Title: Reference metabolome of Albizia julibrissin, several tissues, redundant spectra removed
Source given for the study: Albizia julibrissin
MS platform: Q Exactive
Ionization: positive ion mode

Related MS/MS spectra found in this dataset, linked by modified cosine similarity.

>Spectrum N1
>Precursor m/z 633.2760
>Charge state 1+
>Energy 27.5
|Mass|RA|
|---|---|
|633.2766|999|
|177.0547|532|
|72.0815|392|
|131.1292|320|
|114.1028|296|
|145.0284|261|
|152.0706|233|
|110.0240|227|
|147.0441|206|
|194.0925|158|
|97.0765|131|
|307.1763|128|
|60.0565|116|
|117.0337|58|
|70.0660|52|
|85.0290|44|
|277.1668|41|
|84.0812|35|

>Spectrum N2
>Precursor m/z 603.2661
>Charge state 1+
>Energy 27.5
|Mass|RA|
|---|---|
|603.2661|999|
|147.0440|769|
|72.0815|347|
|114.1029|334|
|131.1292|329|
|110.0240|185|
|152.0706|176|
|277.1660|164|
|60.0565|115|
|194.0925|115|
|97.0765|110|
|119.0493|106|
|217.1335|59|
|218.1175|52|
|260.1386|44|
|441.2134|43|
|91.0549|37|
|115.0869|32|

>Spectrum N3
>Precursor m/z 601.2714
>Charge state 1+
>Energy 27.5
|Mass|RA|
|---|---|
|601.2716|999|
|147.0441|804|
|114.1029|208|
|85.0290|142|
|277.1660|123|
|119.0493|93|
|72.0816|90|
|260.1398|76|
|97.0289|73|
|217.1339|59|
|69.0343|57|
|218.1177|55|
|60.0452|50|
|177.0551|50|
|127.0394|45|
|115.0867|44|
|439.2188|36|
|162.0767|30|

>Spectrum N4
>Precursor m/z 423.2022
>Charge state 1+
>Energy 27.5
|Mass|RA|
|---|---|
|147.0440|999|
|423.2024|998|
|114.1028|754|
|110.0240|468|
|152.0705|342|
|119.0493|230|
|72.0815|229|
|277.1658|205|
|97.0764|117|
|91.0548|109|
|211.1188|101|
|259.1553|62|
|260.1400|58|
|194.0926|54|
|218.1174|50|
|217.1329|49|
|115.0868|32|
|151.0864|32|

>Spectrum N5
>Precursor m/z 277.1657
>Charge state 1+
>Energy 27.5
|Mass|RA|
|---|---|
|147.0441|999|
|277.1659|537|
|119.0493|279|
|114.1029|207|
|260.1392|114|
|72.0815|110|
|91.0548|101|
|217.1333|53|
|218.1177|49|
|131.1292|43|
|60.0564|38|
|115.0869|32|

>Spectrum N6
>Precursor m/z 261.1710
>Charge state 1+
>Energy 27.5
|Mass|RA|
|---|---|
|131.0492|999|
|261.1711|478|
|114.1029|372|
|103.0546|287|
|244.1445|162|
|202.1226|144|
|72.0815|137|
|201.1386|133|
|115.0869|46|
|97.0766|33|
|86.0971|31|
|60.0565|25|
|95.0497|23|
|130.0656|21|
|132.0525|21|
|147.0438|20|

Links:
N5 = N6 +O (15.9947)
N4 = N5 +C9H6O2 (146.0365)
N3 = N5 +C12H20O10 (324.1057)
N2 = N5 +C15H18O8 (326.1004)
N1 = N2 +CH2O (30.0099)

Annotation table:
N5: Neutral formula C14H20N4O2 ([M+H]+); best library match Coumaroyl agmatine, SMILES NC(N)=NCCCCNC(=O)C=Cc1ccc(O)cc1. Class: Phenylpropanoids and polyketides > Cinnamic acids and derivatives.
N6: Level 3: related to the [M+H]+ ion of Coumaroyl agmatine, NC(N)=NCCCCNC(=O)C=Cc1ccc(O)cc1, with -O (-15.9949 Da). Likely C14H20N4O, observed as [M+H]+. Suggests one oxygen fewer (a deoxy form). Treat the relationship as a lead only.
N4: Ion formula probably C23H27N4O4+.
N3: Likely formula C26H40N4O12 ([M+H]+, ion C26H41N4O12+). Class: Cinnamic acids and derivatives. (p = 0.99)
N2: Likely formula C29H38N4O10 ([M+H]+, ion C29H39N4O10+). Class: Organooxygen compounds. (p = 0.99)
N1: Likely formula C30H40N4O11 ([M+H]+, ion C30H41N4O11+).
